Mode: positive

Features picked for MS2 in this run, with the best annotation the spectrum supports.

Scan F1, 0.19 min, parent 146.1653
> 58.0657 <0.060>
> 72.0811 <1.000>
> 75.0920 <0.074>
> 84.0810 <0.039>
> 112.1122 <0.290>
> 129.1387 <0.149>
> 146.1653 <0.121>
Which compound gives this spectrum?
[M+H]+ of spermidine (C7H19N3); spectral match. NCCCCNCCCN. Class: Organic nitrogen compounds / Organonitrogen compounds.
Peak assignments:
- 58.0657 = C3H8N+
- 72.0811 = C4H10N+ (piece *CCCCN)
- 75.0920 = C3H11N2+
- 129.1387 = C7H17N2+
- 146.1653 = C7H20N3+ precursor

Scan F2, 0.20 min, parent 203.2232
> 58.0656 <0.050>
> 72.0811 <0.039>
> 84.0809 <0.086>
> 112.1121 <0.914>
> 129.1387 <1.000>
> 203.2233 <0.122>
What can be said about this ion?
Neutral formula C10H26N4 ([M+H]+); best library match Spermine, SMILES C(N)CCNCCCCNCCCN. Compound class: Organic nitrogen compounds > Organonitrogen compounds.
Peak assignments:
- 58.0656 = C3H8N+
- 72.0811 = C4H10N+
- 84.0809 = C5H10N+
- 129.1387 = C7H17N2+ (piece *CCCCNCCCN)
- 203.2233 = C10H27N4+ precursor

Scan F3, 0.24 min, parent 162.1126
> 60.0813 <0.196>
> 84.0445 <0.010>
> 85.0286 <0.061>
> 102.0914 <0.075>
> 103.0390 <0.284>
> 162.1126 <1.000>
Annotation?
The ion is C7H16NO3+.
Peak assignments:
- 60.0813 = C3H10N+
- 85.0286 = C4H5O2+
- 102.0914 = C5H12NO+
- 103.0390 = C4H7O3+
- 162.1126 = C7H16NO3+ precursor

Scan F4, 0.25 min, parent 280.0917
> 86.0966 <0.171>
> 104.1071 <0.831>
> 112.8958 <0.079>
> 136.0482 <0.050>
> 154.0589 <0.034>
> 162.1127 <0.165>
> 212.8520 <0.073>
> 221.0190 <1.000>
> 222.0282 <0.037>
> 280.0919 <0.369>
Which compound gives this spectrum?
[M+Na]+ of C8H20NO6P: Glycero-3-phosphocholine, C[N+](C)(C)CCOP(=O)([O-])OCC(O)CO. Likely class: Glycerophospholipids.
Possible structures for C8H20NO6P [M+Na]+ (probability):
- Glycero-3-phosphocholine, C[N+](C)(C)CCOP(=O)([O-])OCC(O)CO: 95%
- none of these: 5%
Peak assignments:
- 86.0966 = C5H12N+
- 104.1071 = C5H14NO+ choline
- 162.1127 = C7H16NO3+
- 221.0190 = C5H11NaO6P+ (piece *CCOP(=O)([O-])OCC(O)CO)
- 280.0919 = C8H20NNaO6P+ precursor

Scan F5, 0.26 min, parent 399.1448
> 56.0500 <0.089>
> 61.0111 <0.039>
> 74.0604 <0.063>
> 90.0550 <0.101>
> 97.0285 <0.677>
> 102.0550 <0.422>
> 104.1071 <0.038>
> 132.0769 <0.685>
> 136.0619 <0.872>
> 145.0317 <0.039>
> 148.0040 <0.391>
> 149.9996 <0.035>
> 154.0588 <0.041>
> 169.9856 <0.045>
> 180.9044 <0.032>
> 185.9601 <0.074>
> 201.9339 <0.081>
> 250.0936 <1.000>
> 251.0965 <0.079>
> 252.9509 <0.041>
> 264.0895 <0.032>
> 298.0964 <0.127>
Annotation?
C15H22N6O5S, [M+H]+: S-adenosyl-L-methionine or an isomer (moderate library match). C[S+](CCC(N)C(=O)[O-])CC1OC(n2cnc3c(N)ncnc32)C(O)C1O. Belongs to Nucleosides, nucleotides, and analogues > 5-deoxyribonucleosides.
Peak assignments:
- 56.0500 = C3H6N+
- 61.0111 = C2H5S+
- 74.0604 = C3H8NO+
- 97.0285 = C5H5O2+
- 102.0550 = C4H8NO2+
- 136.0619 = C5H6N5+
- 145.0317 = C6H9O2S+
- 250.0936 = C10H12N5O3+
- 264.0895 = C10H18NO5S+
- 298.0964 = C11H16N5O3S+

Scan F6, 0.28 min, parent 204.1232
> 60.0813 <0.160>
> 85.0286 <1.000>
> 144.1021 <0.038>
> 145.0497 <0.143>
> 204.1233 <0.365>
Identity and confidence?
The ion is C9H18NO4+. Likely class: Carboxylic acids and derivatives.
Peak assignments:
- 60.0813 = C3H10N+
- 85.0286 = C4H5O2+
- 145.0497 = C6H9O4+
- 204.1233 = C9H18NO4+ precursor

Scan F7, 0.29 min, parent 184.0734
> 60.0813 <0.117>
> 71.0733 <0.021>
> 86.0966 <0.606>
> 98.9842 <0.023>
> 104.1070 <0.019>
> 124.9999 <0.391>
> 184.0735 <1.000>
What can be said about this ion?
[M]+ of Phosphocholine (C5H15NO4P); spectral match. C[N+](C)(C)CCOP(=O)(O)O. Class: Organic nitrogen compounds / Organonitrogen compounds.
Peak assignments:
- 60.0813 = C3H10N+ protonated trimethylamine
- 86.0966 = C5H12N+
- 98.9842 = H4O4P+
- 104.1070 = C5H14NO+ choline
- 124.9999 = C2H6O4P+
- 184.0735 = C5H15NO4P+ precursor

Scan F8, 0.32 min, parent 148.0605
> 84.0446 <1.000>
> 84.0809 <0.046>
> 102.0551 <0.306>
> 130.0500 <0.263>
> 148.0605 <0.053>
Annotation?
[M+H]+ of glutamic acid (C5H9NO4); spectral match. NC(CCC(=O)O)C(=O)O. (Organic acids and derivatives / Carboxylic acids and derivatives).
Peak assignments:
- 84.0446 = C4H6NO+
- 102.0551 = C4H8NO2+
- 130.0500 = C5H8NO3+
- 148.0605 = C5H10NO4+ precursor

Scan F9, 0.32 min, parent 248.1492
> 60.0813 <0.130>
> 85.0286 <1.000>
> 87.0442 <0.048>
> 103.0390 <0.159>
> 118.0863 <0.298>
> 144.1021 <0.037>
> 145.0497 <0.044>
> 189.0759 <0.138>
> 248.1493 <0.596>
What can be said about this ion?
Lipid CAR 4:0;O (C11H21NO5, [M+H]+), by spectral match. Compound class: acylcarnitine.
Peak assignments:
- 60.0813 = C3H10N+
- 85.0286 = C4H5O2+
- 103.0390 = C4H7O3+
- 144.1021 = C7H14NO2+
- 189.0759 = C8H13O5+
- 248.1493 = C11H22NO5+ precursor

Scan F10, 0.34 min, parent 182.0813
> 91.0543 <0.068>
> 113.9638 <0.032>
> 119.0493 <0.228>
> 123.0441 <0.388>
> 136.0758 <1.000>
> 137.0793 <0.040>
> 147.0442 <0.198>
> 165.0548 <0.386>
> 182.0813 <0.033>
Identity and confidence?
Neutral formula C9H11NO3 ([M+H]+); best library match Tyrosine, SMILES NC(Cc1ccc(O)cc1)C(=O)O. Belongs to Carboxylic acids and derivatives.
Peak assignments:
- 91.0543 = C7H7+
- 119.0493 = C8H7O+
- 123.0441 = C7H7O2+
- 136.0758 = C8H10NO+
- 147.0442 = C9H7O2+
- 165.0548 = C9H9O3+
- 182.0813 = C9H12NO3+ precursor

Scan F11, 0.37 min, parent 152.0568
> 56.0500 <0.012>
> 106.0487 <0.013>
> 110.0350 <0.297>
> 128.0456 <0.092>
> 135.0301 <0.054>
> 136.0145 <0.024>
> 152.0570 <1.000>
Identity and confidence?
The ion is C5H6N5O+. Likely class: Imidazopyrimidines.
Peak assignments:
- 56.0500 = C3H6N+
- 110.0350 = C4H4N3O+
- 135.0301 = C5H3N4O+
- 152.0570 = C5H6N5O+ precursor

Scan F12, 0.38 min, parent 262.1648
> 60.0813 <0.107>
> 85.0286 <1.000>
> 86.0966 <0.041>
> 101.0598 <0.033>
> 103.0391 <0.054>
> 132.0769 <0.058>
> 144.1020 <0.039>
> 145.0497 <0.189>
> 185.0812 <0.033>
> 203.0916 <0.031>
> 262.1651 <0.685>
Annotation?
[M+H]+ of CAR 5:0;O, C12H23NO5 (rule-based lipid annotation).
Peak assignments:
- 60.0813 = C3H10N+
- 85.0286 = C4H5O2+
- 86.0966 = C5H12N+
- 103.0391 = C4H7O3+
- 145.0497 = C6H9O4+
- 262.1651 = C12H24NO5+ precursor

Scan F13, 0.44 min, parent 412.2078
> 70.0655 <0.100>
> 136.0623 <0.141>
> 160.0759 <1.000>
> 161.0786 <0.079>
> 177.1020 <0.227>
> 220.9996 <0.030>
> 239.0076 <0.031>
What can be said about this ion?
No confident match or formula.

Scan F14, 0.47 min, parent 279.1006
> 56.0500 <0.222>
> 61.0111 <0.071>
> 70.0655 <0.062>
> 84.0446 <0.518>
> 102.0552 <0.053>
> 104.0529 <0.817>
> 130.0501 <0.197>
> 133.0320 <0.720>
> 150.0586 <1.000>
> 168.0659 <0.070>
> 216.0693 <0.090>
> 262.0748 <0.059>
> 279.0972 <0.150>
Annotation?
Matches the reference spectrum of gamma-Glutamylmethionine. Formula C10H18N2O5S, ion [M+H]+, structure CSCCC(NC(=O)CCC(N)C(=O)O)C(=O)O. Compound class: Carboxylic acids and derivatives.
Peak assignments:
- 56.0500 = C3H6N+
- 61.0111 = C2H5S+
- 84.0446 = C4H6NO+
- 102.0552 = C4H8NO2+ (piece *CCC(N)C(=O)O)
- 104.0529 = C4H10NS+
- 130.0501 = C5H8NO3+ (piece *C(=O)CCC(N)C(=O)O)
- 133.0320 = C5H9O2S+ (piece *C(CCSC)C(=O)O)
- 150.0586 = C5H12NO2S+ (piece *NC(CCSC)C(=O)O)
- 168.0659 = C8H10NO3+
- 216.0693 = C9H14NO3S+
- 262.0748 = C10H16NO5S+

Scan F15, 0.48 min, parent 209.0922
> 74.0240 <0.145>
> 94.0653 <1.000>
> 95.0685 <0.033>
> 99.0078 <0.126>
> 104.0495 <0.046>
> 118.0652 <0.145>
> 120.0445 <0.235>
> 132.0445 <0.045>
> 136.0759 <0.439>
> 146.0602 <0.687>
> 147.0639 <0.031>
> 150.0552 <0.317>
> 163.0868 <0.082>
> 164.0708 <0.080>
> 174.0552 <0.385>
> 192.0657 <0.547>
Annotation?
Level 2: Kynurenine | C10H12N2O3 | [M+H]+ | Nc1ccccc1C(=O)CC(N)C(=O)O. (Organic oxygen compounds / Organooxygen compounds).
Peak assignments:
- 74.0240 = C2H4NO2+
- 94.0653 = C6H8N+ (piece *c1ccccc1N)
- 99.0078 = C4H3O3+
- 104.0495 = C7H6N+
- 118.0652 = C8H8N+
- 120.0445 = C7H6NO+ (piece *C(=O)c1ccccc1N)
- 132.0445 = C8H6NO+
- 136.0759 = C8H10NO+ (piece *CC(=O)c1ccccc1N)
- 146.0602 = C9H8NO+
- 150.0552 = C8H8NO2+
- 163.0868 = C9H11N2O+
- 164.0708 = C9H10NO2+
- 174.0552 = C10H8NO2+
- 192.0657 = C10H10NO3+

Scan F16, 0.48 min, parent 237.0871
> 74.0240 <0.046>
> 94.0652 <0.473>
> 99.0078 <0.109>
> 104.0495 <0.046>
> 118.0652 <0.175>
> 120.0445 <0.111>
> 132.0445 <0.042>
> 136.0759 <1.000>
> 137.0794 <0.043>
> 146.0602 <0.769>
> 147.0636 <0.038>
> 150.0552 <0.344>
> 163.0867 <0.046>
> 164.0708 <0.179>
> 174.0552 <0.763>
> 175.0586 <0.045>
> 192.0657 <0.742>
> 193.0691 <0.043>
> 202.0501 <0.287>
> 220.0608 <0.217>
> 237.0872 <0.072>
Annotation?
Formylkynurenine, C11H12N2O4, [M+H]+, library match (level 2). SMILES NC(CC(=O)c1ccccc1NC=O)C(=O)O. Compound class: Organooxygen compounds.
Peak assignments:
- 74.0240 = C2H4NO2+
- 94.0652 = C6H8N+
- 99.0078 = C4H3O3+
- 104.0495 = C7H6N+
- 118.0652 = C8H8N+
- 120.0445 = C7H6NO+ (piece *c1ccccc1NC=O)
- 132.0445 = C8H6NO+
- 136.0759 = C8H10NO+
- 146.0602 = C9H8NO+
- 150.0552 = C8H8NO2+ (piece *C(=O)c1ccccc1NC=O)
- 163.0867 = C9H11N2O+
- 164.0708 = C9H10NO2+ (piece *CC(=O)c1ccccc1NC=O)
- 174.0552 = C10H8NO2+
- 192.0657 = C10H10NO3+
- 202.0501 = C11H8NO3+
- 220.0608 = C11H10NO4+
- 237.0872 = C11H13N2O4+ precursor

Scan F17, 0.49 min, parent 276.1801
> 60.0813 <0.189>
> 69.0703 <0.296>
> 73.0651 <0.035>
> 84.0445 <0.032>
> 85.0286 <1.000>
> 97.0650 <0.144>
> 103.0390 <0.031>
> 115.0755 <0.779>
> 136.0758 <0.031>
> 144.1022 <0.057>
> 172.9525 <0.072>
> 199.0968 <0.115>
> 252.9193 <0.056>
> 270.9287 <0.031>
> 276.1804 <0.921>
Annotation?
Lipid: CAR 6:0;O (C13H25NO5, [M+H]+).
Peak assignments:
- 60.0813 = C3H10N+
- 69.0703 = C5H9+
- 85.0286 = C4H5O2+
- 97.0650 = C6H9O+
- 115.0755 = C6H11O2+
- 144.1022 = C7H14NO2+
- 199.0968 = C10H15O4+
- 276.1804 = C13H26NO5+ precursor

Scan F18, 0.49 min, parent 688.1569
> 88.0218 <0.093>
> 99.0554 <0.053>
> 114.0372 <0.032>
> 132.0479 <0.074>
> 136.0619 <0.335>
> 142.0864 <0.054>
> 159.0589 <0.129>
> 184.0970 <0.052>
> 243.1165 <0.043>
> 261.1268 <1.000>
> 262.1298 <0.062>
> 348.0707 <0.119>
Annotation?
[M+H]+ of C21H35N7O13P2S: 3'-Dephosphocoenzyme A, CC(C)(COP(=O)(O)OP(=O)(O)OCC1OC(n2cnc3c(N)ncnc32)C(O)C1O)C(O)C(=O)NCCC(=O)NCCS. Likely class: Purine nucleotides.
Possible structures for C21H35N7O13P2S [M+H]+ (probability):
- 3'-Dephosphocoenzyme A, CC(C)(COP(=O)(O)OP(=O)(O)OCC1OC(n2cnc3c(N)ncnc32)C(O)C1O)C(O)C(=O)NCCC(=O)NCCS: 99%
- none of these: 1%
Peak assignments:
- 88.0218 = C3H6NS+
- 99.0554 = C4H7N2O+
- 132.0479 = C5H10NOS+ (piece *CCC(=O)NCCS)
- 136.0619 = C5H6N5+ protonated adenine
- 142.0864 = C7H12NO2+
- 159.0589 = C6H11N2OS+

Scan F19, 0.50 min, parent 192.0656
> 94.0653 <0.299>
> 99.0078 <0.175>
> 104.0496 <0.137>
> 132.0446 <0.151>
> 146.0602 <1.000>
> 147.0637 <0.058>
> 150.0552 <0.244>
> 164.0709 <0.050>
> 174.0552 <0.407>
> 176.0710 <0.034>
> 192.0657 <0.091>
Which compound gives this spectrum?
The ion is C10H10NO3+. Possibly formed in the source.
Peak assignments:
- 94.0653 = C6H8N+
- 99.0078 = C4H3O3+
- 104.0496 = C7H6N+
- 132.0446 = C8H6NO+
- 146.0602 = C9H8NO+
- 150.0552 = C8H8NO2+
- 164.0709 = C9H10NO2+
- 174.0552 = C10H8NO2+
- 192.0657 = C10H10NO3+ precursor

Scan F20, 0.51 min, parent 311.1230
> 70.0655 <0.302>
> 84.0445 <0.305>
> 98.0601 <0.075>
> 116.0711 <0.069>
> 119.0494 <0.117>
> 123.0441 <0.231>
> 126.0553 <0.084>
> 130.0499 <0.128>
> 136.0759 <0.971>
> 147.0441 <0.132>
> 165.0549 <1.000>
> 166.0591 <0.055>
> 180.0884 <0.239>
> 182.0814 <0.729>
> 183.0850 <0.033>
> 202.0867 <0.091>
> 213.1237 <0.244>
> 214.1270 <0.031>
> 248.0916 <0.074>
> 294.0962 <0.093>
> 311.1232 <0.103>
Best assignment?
Glutamyltyrosine, C14H18N2O6, [M+H]+, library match (level 2). SMILES C(O)(CCC(N)C(=O)O)=NC(Cc1ccc(O)cc1)C(=O)O. Class: Organic acids and derivatives / Carboxylic acids and derivatives.
Peak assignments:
- 84.0445 = C4H6NO+
- 119.0494 = C8H7O+
- 123.0441 = C7H7O2+
- 130.0499 = C5H8NO3+
- 136.0759 = C8H10NO+ tyrosine immonium
- 147.0441 = C9H7O2+
- 165.0549 = C9H9O3+ (piece *C(Cc1ccc(O)cc1)C(=O)O)
- 182.0814 = C9H12NO3+
- 202.0867 = C12H12NO2+
- 248.0916 = C13H14NO4+
- 294.0962 = C14H16NO6+
- 311.1232 = C14H19N2O6+ precursor

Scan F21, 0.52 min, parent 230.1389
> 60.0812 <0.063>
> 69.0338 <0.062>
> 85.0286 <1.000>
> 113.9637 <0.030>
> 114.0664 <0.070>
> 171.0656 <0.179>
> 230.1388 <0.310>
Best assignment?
Fragments are those of a acylcarnitine. Mass fits CAR 4:1, C11H19NO4, as [M+H]+.
Peak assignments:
- 60.0812 = C3H10N+
- 69.0338 = C4H5O+
- 85.0286 = C4H5O2+
- 171.0656 = C8H11O4+
- 230.1388 = C11H20NO4+ precursor

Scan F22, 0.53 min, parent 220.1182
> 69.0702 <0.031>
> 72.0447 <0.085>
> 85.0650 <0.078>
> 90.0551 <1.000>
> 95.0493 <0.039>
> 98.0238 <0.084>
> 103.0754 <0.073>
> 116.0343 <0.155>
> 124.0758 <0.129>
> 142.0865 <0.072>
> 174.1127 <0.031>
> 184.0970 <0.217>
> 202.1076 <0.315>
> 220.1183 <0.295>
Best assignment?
[M+H]+ of pantothenic acid (C9H17NO5); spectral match. CC(C)(CO)C(O)C(=O)NCCC(=O)O. Belongs to Organic oxygen compounds > Organooxygen compounds.
Peak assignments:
- 69.0702 = C5H9+
- 72.0447 = C3H6NO+
- 85.0650 = C5H9O+
- 90.0551 = C3H8NO2+
- 95.0493 = C6H7O+
- 98.0238 = C4H4NO2+
- 103.0754 = C5H11O2+ (piece *C(O)C(C)(C)CO)
- 116.0343 = C4H6NO3+ (piece *C(=O)NCCC(=O)O)
- 124.0758 = C7H10NO+
- 142.0865 = C7H12NO2+
- 174.1127 = C8H16NO3+
- 184.0970 = C9H14NO3+
- 202.1076 = C9H16NO4+
- 220.1183 = C9H18NO5+ precursor

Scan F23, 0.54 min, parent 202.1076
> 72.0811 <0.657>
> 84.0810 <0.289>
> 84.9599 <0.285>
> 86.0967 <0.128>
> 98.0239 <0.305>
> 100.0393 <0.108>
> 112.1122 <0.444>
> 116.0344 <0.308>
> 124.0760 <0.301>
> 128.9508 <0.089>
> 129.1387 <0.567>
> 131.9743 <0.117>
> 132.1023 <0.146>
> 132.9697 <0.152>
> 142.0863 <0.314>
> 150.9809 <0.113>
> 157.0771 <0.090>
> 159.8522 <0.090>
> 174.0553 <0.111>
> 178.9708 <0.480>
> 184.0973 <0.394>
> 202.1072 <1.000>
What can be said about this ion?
The ion is C9H16NO4+.
Possible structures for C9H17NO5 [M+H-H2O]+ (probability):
- pantothenic acid, CC(C)(CO)C(O)C(=O)NCCC(=O)O: 22%
- none of these: 78%
Peak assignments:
- 72.0811 = C4H10N+
- 84.0810 = C5H10N+
- 86.0967 = C5H12N+
- 98.0239 = C4H4NO2+
- 100.0393 = C4H6NO2+
- 112.1122 = C7H14N+
- 116.0344 = C4H6NO3+
- 124.0760 = C7H10NO+
- 132.1023 = C6H14NO2+
- 142.0863 = C7H12NO2+
- 184.0973 = C9H14NO3+
- 202.1072 = C9H16NO4+ precursor

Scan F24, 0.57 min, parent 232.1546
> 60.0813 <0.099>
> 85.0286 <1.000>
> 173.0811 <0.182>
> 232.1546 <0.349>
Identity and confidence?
Lipid: CAR 4:0 (C11H21NO4, [M+H]+).
Peak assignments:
- 60.0813 = C3H10N+
- 85.0286 = C4H5O2+
- 173.0811 = C8H13O4+
- 232.1546 = C11H22NO4+ precursor

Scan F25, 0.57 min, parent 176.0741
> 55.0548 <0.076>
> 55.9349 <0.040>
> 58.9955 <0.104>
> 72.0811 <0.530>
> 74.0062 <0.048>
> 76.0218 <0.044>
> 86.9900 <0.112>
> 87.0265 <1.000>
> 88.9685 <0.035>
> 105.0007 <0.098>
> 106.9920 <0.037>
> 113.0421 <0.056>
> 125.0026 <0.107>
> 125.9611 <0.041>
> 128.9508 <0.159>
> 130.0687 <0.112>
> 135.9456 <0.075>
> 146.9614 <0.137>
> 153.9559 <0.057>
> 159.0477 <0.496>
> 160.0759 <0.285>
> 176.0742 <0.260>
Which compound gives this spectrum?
Ion C7H14NO2S+, likely [M+H]+ of C7H13NO2S; structure open. Likely class: Carboxylic acids and derivatives.
Possible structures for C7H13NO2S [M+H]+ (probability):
- 5,6-dimethylthiomorpholine-3-carboxylic acid, CC1NC(C(=O)O)CSC1C: 30%
- 2-propan-2-yl-1,3-thiazolidine-4-carboxylic acid, CC(C)C1NC(C(=O)O)CS1: 11%
- 2-propyl-1,3-thiazolidine-4-carboxylic acid, CCCC1NC(C(=O)O)CS1: 9%
- none of these: 50%
Peak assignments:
- 55.0548 = C4H7+
- 58.9955 = C2H3S+
- 72.0811 = C4H10N+
- 74.0062 = C2H4NS+
- 76.0218 = C2H6NS+
- 86.9900 = C3H3OS+
- 87.0265 = C4H7S+
- 105.0007 = C3H5O2S+
- 113.0421 = C6H9S+
- 130.0687 = C6H12NS+
- 159.0477 = C7H11O2S+
- 176.0742 = C7H14NO2S+ precursor
